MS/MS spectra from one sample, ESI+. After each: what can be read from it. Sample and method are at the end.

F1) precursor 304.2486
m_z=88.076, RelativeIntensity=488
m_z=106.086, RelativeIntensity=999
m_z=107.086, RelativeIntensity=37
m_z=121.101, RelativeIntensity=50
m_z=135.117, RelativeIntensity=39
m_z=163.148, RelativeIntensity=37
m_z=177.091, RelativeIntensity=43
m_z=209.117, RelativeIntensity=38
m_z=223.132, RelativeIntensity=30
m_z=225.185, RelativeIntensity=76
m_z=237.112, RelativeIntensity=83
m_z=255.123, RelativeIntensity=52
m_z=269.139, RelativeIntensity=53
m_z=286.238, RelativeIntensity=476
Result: Likely formula C16H33NO4 ([M+H]+, ion C16H34NO4+). Likely class: Fatty Acyls. tR 7.1 min.
Chance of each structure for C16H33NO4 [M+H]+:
- O=C(CCCCCCCCCCCO)N(CCO)CCO (in silico) 0.09
- O=C(CCCCCCCCCCCO)OCCNCCO (in silico) 0.03
- other 0.88
Peak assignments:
- 88.076 C4H10NO+
- 106.086 C4H12NO2+
- 121.101 C9H13+
- 225.185 C14H25O2+ (C2H9NO2 lost)
- 286.238 C16H32NO3+ (H2O lost)

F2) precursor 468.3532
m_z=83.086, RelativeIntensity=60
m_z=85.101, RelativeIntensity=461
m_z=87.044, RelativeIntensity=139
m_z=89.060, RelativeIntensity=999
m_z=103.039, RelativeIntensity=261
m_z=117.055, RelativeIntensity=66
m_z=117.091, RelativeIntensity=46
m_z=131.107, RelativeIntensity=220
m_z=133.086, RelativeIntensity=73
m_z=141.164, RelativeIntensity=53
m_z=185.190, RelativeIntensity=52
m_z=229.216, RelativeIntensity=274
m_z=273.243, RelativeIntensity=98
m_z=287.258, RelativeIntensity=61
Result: Likely formula C23H46O8 ([M+NH4]+, ion C23H50NO8+). Likely class: Carboxylic acids and derivatives. tR 10.6 min.
Chance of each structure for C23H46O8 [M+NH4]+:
- CCCCCCCCCCOCCOCCOCCOCCOCCOCC(=O)OC 0.18
- CCCCCCCCCCCOCCOCCOCCOCCOCCOCC(=O)O 0.15
- CCCCCCCCCCOCCOCCOCCOCCOCCOCCC(=O)O 0.06
- other 0.61
Peak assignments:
- 83.086 C6H11+
- 85.101 C6H13+
- 87.044 C4H7O2+
- 89.060 C4H9O2+
- 103.039 C4H7O3+
- 117.055 C5H9O3+
- 117.091 C6H13O2+
- 131.107 C7H15O2+
- 133.086 C6H13O3+
- 141.164 C10H21+
- 185.190 C12H25O+
- 229.216 C14H29O2+
- 273.243 C16H33O3+
- 287.258 C17H35O3+

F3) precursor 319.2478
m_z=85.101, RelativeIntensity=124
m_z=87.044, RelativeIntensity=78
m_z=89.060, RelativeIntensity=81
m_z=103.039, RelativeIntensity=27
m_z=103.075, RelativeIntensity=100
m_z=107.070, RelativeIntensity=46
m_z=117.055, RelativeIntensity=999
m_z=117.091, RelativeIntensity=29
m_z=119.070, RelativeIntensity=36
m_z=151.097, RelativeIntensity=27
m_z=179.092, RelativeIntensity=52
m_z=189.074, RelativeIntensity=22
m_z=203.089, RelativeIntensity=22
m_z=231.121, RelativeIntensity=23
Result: Likely formula C17H34O5 ([M+H]+, ion C17H35O5+). tR 10.9 min.
Chance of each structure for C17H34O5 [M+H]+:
- methyl 2-[2-(2-decoxyethoxy)ethoxy]acetate, CCCCCCCCCCOCCOCCOCC(=O)OC 0.17
- other 0.83
Peak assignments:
- 85.101 C6H13+
- 87.044 C4H7O2+
- 103.075 C5H11O2+
- 107.070 C4H11O3+
- 117.055 C5H9O3+
- 179.092 C7H15O5+

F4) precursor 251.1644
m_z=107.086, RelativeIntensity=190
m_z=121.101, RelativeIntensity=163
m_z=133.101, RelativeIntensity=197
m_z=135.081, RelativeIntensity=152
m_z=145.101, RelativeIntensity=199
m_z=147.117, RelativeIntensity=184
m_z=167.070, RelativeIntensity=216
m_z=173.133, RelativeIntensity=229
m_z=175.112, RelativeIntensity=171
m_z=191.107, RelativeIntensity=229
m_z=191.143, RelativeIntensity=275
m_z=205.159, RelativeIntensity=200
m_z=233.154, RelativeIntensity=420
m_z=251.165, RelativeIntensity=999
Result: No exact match. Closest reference: 7alpha-Hydroxydehydrocostus lactone, C=C1CCC2(O)C(=C)C(=O)OC2C2C(=C)CCC12 ([M+H]+ 247.1329), shifted by +4.0313 (+H4). Likely C15H22O3, observed as [M+H]+. The formula is firmer than the structure. tR 8.5 min.
Peak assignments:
- 107.086 C8H11+
- 121.101 C9H13+
- 133.101 C10H13+
- 135.081 C9H11O+
- 145.101 C11H13+
- 147.117 C11H15+
- 173.133 C13H17+ (C2H6O3 lost)
- 175.112 C12H15O+ (C3H8O2 lost)
- 191.143 C13H19O+ (C2H4O2 lost)
- 205.159 C14H21O+ (CH2O2 lost)
- 233.154 C15H21O2+ (H2O lost)
- 251.165 precursor

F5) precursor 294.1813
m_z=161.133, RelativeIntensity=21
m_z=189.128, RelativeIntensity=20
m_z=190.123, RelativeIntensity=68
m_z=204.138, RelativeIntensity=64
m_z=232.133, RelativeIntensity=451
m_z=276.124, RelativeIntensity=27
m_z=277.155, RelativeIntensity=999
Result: The ion is C15H24N3O3+. tR 4.4 min.
Peak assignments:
- 190.123 C12H16NO+
- 204.138 C13H18NO+ (C2H6N2O2 lost)
- 232.133 C14H18NO2+ (CH6N2O lost)
- 277.155 C15H21N2O3+ (NH3 lost)

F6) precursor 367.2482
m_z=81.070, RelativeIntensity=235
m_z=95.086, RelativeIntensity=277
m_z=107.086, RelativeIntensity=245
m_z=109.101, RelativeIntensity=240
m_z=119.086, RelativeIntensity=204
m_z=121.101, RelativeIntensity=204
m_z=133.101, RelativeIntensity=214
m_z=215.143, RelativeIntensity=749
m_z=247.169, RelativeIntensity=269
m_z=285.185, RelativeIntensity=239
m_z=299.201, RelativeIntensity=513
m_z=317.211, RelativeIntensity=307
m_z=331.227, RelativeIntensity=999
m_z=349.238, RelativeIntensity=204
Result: Likely formula C21H34O5 ([M+H]+, ion C21H35O5+). tR 10.3 min.
Peak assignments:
- 81.070 C6H9+
- 95.086 C7H11+
- 107.086 C8H11+
- 109.101 C8H13+
- 119.086 C9H11+
- 121.101 C9H13+
- 133.101 C10H13+
- 247.169 C16H23O2+
- 285.185 C19H25O2+ (C2H10O3 lost)
- 299.201 C20H27O2+ (CH8O3 lost)
- 317.211 C20H29O3+ (CH6O2 lost)
- 331.227 C21H31O3+ (2 H2O lost)
- 349.238 C21H33O4+ (H2O lost)

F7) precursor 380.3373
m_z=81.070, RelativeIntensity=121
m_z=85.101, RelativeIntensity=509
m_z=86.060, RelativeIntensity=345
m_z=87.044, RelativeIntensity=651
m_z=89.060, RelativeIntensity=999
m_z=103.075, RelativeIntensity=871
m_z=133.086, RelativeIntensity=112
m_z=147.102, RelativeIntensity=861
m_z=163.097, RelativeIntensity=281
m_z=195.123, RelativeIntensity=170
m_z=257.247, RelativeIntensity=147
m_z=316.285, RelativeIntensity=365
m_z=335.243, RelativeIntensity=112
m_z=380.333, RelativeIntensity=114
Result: The ion is C20H46NO5+. tR 11.4 min.
Peak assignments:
- 81.070 C6H9+
- 85.101 C6H13+
- 87.044 C4H7O2+
- 103.075 C5H11O2+
- 147.102 C7H15O3+
- 163.097 C7H15O4+
- 195.123 C8H19O5+
- 316.285 C18H38NO3+ (C2H8O2 lost)
- 380.333 precursor

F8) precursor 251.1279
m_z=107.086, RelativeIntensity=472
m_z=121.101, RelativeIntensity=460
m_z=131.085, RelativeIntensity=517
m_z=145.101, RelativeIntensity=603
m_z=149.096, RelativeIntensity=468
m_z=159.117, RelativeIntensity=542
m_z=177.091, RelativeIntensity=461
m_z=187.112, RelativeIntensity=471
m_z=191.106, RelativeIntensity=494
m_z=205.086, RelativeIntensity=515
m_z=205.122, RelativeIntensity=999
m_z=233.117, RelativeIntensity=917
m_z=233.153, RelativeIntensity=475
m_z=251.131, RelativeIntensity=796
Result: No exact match. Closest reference: Damsin, C=C1C(=O)OC2C1CCC(C)C1CCC(=O)C12C ([M+H]+ 249.1485), shifted by +1.9793 (+O -CH2). So [M+H]+ of C14H18O4. Treat the relationship as a lead only. tR 0.1 min.
Peak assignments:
- 107.086 C8H11+
- 121.101 C9H13+
- 131.085 C10H11+
- 145.101 C11H13+
- 149.096 C10H13O+
- 159.117 C12H15+ (C2H4O4 lost)
- 177.091 C11H13O2+ (C3H6O2 lost)
- 187.112 C13H15O+ (CH2O2 + H2O lost)
- 191.106 C12H15O2+ (C2H4O2 lost)
- 205.122 C13H17O2+ (CH2O2 lost)
- 233.117 C14H17O3+ (H2O lost)
- 251.131 precursor

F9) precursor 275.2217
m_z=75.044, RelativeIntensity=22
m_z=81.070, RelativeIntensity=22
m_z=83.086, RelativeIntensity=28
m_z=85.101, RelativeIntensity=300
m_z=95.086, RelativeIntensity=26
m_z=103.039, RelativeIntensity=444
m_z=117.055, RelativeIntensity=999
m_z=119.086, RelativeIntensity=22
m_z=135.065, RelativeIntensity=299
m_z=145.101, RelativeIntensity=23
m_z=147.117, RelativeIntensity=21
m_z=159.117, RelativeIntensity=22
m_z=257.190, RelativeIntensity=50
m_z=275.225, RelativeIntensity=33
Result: Likely formula C15H30O4 ([M+H]+, ion C15H31O4+). tR 10.8 min.
Peak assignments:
- 85.101 C6H13+
- 103.039 C4H7O3+
- 117.055 C5H9O3+
- 135.065 C5H11O4+
- 275.225 precursor

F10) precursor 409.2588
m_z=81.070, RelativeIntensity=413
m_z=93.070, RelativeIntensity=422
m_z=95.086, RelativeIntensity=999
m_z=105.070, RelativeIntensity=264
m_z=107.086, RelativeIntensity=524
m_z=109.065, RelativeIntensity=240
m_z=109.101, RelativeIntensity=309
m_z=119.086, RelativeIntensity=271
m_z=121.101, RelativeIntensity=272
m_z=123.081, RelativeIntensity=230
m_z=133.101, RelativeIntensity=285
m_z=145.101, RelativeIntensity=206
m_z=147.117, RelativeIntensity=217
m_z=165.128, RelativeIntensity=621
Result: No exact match. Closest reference: 5-[5-(acetyloxymethyl)-1,2,4a-trimethyl-7-oxo-3,4,8,8a-tetrahydro-2H-naphthalen-1-yl]-3-methylpentanoic acid, CC(=O)OCC1=CC(=O)CC2C1(C)CCC(C)C2(C)CCC(C)CC(=O)O ([M+H]+ 379.2479), shifted by +30.0106 (+CH2O). So [M+H]+ of C23H36O6. The scaffold is a hypothesis. tR 10.3 min.
Peak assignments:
- 81.070 C6H9+
- 93.070 C7H9+
- 95.086 C7H11+
- 105.070 C8H9+
- 107.086 C8H11+
- 109.065 C7H9O+
- 109.101 C8H13+
- 119.086 C9H11+
- 121.101 C9H13+
- 123.081 C8H11O+
- 133.101 C10H13+
- 145.101 C11H13+
- 147.117 C11H15+
- 165.128 C11H17O+

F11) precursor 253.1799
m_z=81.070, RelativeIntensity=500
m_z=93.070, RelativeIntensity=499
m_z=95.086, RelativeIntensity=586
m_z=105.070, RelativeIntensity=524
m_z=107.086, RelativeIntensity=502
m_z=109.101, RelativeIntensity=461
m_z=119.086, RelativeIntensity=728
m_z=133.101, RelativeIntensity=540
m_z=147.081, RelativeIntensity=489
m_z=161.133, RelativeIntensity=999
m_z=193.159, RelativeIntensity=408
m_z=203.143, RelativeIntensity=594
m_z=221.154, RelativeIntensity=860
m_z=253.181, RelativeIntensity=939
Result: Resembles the [M+H-H2O]+ spectrum of 5-hydroxyculmorin (CC1(C)C(O)CCC2(C)C3C(O)CC2(C)C(O)C31, m/z 237.1849); the precursor differs by +O. Ion formula C15H25O3+. The formula is firmer than the structure. tR 10.3 min.
Peak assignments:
- 81.070 C6H9+
- 93.070 C7H9+
- 95.086 C7H11+
- 105.070 C8H9+
- 107.086 C8H11+
- 109.101 C8H13+
- 119.086 C9H11+
- 133.101 C10H13+
- 161.133 C12H17+ (C3H8O3 lost)
- 193.159 C13H21O+ (C2H4O2 lost)
- 253.181 precursor

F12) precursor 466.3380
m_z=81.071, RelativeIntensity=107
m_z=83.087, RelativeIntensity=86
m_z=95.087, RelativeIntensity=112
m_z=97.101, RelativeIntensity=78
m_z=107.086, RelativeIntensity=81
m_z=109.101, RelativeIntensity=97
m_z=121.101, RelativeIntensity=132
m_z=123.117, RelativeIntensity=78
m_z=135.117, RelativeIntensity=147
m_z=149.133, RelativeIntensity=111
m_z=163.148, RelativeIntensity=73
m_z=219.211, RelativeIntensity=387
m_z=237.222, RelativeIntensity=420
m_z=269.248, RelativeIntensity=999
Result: Likely formula C23H44O8 ([M+NH4]+, ion C23H48NO8+). Likely class: Fatty Acyls. tR 9.9 min.
Peak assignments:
- 97.101 C7H13+
- 107.086 C8H11+
- 109.101 C8H13+
- 121.101 C9H13+
- 123.117 C9H15+
- 135.117 C10H15+
- 149.133 C11H17+
- 163.148 C12H19+
- 219.211 C16H27+
- 237.222 C16H29O+
- 269.248 C17H33O2+

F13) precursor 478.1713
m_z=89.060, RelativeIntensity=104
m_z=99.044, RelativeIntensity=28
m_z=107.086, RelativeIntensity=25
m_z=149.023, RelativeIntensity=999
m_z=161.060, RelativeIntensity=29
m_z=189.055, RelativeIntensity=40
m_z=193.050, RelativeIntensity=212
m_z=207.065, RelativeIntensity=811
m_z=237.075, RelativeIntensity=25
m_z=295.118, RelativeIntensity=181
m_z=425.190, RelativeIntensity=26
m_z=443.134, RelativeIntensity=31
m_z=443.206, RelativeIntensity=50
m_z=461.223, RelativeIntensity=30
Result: Likely formula C23H24O10 ([M+NH4]+, ion C23H28NO10+). Likely class: Carboxylic acids and derivatives. tR 7.6 min.
Peak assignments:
- 89.060 C4H9O2+
- 149.023 C8H5O3+
- 193.050 C10H9O4+
- 207.065 C11H11O4+
- 295.118 C15H19O6+

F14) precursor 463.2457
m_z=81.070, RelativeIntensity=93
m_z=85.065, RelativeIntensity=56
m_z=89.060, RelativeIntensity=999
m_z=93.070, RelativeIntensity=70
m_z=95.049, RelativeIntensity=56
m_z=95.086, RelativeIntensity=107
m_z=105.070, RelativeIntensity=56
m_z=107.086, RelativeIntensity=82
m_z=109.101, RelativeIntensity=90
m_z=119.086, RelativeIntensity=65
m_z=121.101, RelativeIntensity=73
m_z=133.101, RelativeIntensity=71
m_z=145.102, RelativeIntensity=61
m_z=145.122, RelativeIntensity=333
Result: Likely formula C24H40O6 ([M+K]+, ion C24H40KO6+). Likely class: Prenol lipids. tR 10.4 min.
Peak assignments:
- 81.070 C6H9+
- 85.065 C5H9O+
- 93.070 C7H9+
- 95.049 C6H7O+
- 95.086 C7H11+
- 105.070 C8H9+
- 107.086 C8H11+
- 109.101 C8H13+
- 119.086 C9H11+
- 121.101 C9H13+
- 133.101 C10H13+
- 145.102 C11H13+
- 145.122 C8H17O2+

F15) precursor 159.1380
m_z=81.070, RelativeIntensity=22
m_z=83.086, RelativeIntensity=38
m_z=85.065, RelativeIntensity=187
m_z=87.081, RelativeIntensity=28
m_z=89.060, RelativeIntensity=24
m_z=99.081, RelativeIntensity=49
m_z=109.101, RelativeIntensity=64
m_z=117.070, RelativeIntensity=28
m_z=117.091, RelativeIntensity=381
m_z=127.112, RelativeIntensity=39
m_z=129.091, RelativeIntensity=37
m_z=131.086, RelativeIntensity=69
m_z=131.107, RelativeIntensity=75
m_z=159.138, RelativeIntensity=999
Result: Likely formula C9H18O2 ([M+H]+, ion C9H19O2+). tR 10.2 min.
Peak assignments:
- 81.070 C6H9+ (C3H10O2 lost)
- 83.086 C6H11+ (C3H8O2 lost)
- 85.065 C5H9O+ (C4H10O lost)
- 87.081 C5H11O+ (C4H8O lost)
- 99.081 C6H11O+ (C3H8O lost)
- 109.101 C8H13+ (CH6O2 lost)
- 117.091 C6H13O2+ (C3H6 lost)
- 127.112 C8H15O+ (CH4O lost)
- 129.091 C7H13O2+ (C2H6 lost)
- 131.107 C7H15O2+ (C2H4 lost)
- 159.138 precursor

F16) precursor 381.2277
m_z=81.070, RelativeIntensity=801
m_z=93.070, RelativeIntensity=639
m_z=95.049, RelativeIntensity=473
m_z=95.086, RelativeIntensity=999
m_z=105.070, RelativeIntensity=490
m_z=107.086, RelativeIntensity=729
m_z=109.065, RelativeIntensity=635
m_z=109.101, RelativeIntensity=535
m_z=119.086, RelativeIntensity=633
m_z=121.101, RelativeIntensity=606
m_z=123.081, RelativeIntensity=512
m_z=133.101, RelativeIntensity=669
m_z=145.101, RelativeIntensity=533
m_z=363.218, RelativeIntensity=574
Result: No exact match. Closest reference: 5-[5-(acetyloxymethyl)-1,2,4a-trimethyl-7-oxo-3,4,8,8a-tetrahydro-2H-naphthalen-1-yl]-3-methylpentanoic acid, CC(=O)OCC1=CC(=O)CC2C1(C)CCC(C)C2(C)CCC(C)CC(=O)O ([M+H]+ 379.2479), shifted by +1.9793 (+O -CH2). Ion C21H33O6+, neutral C21H32O6. The scaffold is a hypothesis. tR 9.6 min.
Peak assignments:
- 81.070 C6H9+
- 93.070 C7H9+
- 95.049 C6H7O+
- 95.086 C7H11+
- 105.070 C8H9+
- 107.086 C8H11+
- 109.065 C7H9O+
- 109.101 C8H13+
- 119.086 C9H11+
- 121.101 C9H13+
- 123.081 C8H11O+
- 133.101 C10H13+
- 145.101 C11H13+

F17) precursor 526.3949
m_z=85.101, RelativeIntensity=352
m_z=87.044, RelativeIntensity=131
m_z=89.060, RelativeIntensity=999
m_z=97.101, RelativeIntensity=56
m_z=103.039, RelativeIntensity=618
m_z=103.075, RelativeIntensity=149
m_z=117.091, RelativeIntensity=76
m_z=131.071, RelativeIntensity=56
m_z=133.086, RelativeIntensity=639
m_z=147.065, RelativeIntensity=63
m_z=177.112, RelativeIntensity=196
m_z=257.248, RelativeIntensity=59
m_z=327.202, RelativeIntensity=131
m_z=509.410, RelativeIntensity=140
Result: Likely formula C26H52O9 ([M+NH4]+, ion C26H56NO9+). tR 10.9 min.
Chance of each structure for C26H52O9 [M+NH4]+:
- CCCCCCCCCCCCOCCOCCOCCOCCOCCOCCOCC(=O)O 0.18
- other 0.82
Peak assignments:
- 85.101 C6H13+
- 87.044 C4H7O2+
- 89.060 C4H9O2+
- 97.101 C7H13+
- 103.039 C4H7O3+
- 103.075 C5H11O2+
- 117.091 C6H13O2+
- 131.071 C6H11O3+
- 133.086 C6H13O3+
- 147.065 C6H11O4+
- 177.112 C8H17O4+
- 257.248 C16H33O2+
- 327.202 C14H31O8+

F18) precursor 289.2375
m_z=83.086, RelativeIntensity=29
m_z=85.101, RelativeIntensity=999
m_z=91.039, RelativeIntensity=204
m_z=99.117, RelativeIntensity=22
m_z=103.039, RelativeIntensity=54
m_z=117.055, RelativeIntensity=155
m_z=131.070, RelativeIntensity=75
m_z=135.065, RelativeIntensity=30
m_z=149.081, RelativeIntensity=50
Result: Likely formula C16H32O4 ([M+H]+, ion C16H33O4+). tR 11.1 min.
Peak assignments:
- 85.101 C6H13+
- 91.039 C3H7O3+
- 103.039 C4H7O3+
- 117.055 C5H9O3+
- 131.070 C6H11O3+
- 149.081 C6H13O4+

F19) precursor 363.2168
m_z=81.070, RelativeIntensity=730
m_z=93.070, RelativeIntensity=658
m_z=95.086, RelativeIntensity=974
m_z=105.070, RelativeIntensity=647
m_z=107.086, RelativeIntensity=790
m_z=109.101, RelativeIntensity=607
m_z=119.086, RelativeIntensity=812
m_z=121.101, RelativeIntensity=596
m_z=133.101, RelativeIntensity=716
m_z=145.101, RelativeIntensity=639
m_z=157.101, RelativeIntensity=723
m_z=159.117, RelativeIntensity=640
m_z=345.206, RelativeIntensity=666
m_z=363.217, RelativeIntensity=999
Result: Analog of 7-hydroxy-1,4a-dimethyl-9-oxo-7-propan-2-yl-2,3,4,4b,5,6,10,10a-octahydrophenanthrene-1-carboxylic acid (CC(C)C1(O)C=C2C(=O)CC3C(C)(C(=O)O)CCCC3(C)C2CC1); mass difference +27.9949, +CO. Ion C21H31O5+, neutral C21H30O5. The formula is firmer than the structure. Possibly an in-source product of F16. tR 9.6 min.
Peak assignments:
- 81.070 C6H9+
- 93.070 C7H9+
- 95.086 C7H11+
- 105.070 C8H9+
- 107.086 C8H11+
- 109.101 C8H13+
- 119.086 C9H11+
- 121.101 C9H13+
- 133.101 C10H13+
- 145.101 C11H13+
- 157.101 C12H13+
- 159.117 C12H15+
- 363.217 precursor

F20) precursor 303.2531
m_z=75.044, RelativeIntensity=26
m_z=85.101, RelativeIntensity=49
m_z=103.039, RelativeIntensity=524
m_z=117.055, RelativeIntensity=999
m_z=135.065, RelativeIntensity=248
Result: Likely formula C17H34O4 ([M+H]+, ion C17H35O4+). tR 11.3 min.
Peak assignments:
- 85.101 C6H13+
- 103.039 C4H7O3+
- 117.055 C5H9O3+
- 135.065 C5H11O4+

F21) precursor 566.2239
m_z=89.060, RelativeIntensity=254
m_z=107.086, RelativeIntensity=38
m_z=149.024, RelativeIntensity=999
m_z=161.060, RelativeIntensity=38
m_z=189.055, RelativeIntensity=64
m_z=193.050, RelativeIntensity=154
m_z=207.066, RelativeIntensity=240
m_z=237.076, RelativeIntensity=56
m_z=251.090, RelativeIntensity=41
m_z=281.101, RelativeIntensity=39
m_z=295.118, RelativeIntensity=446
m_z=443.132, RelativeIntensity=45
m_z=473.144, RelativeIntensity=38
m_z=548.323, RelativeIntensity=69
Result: Likely formula C27H32O12 ([M+NH4]+, ion C27H36NO12+). Likely class: Carboxylic acids and derivatives. tR 7.6 min.
Peak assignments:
- 89.060 C4H9O2+
- 149.024 C8H5O3+
- 189.055 C11H9O3+
- 193.050 C10H9O4+
- 207.066 C11H11O4+
- 237.076 C12H13O5+
- 295.118 C15H19O6+

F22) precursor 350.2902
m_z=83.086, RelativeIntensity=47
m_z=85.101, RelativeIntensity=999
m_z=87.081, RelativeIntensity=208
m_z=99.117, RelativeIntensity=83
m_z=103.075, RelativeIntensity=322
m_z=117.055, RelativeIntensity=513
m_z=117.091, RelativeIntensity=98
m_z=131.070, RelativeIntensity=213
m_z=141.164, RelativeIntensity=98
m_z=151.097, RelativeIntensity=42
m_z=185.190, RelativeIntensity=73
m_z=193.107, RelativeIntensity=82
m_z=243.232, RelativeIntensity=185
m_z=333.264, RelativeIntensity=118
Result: Likely formula C18H36O5 ([M+NH4]+, ion C18H40NO5+). tR 11.1 min.
Peak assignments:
- 83.086 C6H11+
- 85.101 C6H13+
- 87.081 C5H11O+
- 99.117 C7H15+
- 103.075 C5H11O2+
- 117.055 C5H9O3+
- 117.091 C6H13O2+
- 131.070 C6H11O3+
- 141.164 C10H21+
- 151.097 C6H15O4+
- 185.190 C12H25O+
- 193.107 C8H17O5+
- 243.232 C15H31O2+
- 333.264 C18H37O5+ (NH3 lost)

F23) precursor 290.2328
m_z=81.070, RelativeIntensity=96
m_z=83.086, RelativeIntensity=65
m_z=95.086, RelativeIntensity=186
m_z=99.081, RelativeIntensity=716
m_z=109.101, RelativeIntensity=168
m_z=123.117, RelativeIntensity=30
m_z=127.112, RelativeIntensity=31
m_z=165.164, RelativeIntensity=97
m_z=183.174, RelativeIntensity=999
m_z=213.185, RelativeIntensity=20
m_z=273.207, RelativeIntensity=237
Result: Likely formula C15H28O4 ([M+NH4]+, ion C15H32NO4+). tR 10.3 min.
Peak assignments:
- 81.070 C6H9+
- 83.086 C6H11+
- 95.086 C7H11+
- 99.081 C6H11O+
- 109.101 C8H13+
- 165.164 C12H21+
- 183.174 C12H23O+
- 273.207 C15H29O4+ (NH3 lost)

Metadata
Source given for the study: environmental samples
MS platform: Q Exactive
Study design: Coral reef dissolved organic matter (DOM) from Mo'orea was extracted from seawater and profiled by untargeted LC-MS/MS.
Setting: coral reef, Mo'orea
Material: seawater DOM (PPL extract)
Method: Q Exactive LC-MS/MS, PPL extract
Project: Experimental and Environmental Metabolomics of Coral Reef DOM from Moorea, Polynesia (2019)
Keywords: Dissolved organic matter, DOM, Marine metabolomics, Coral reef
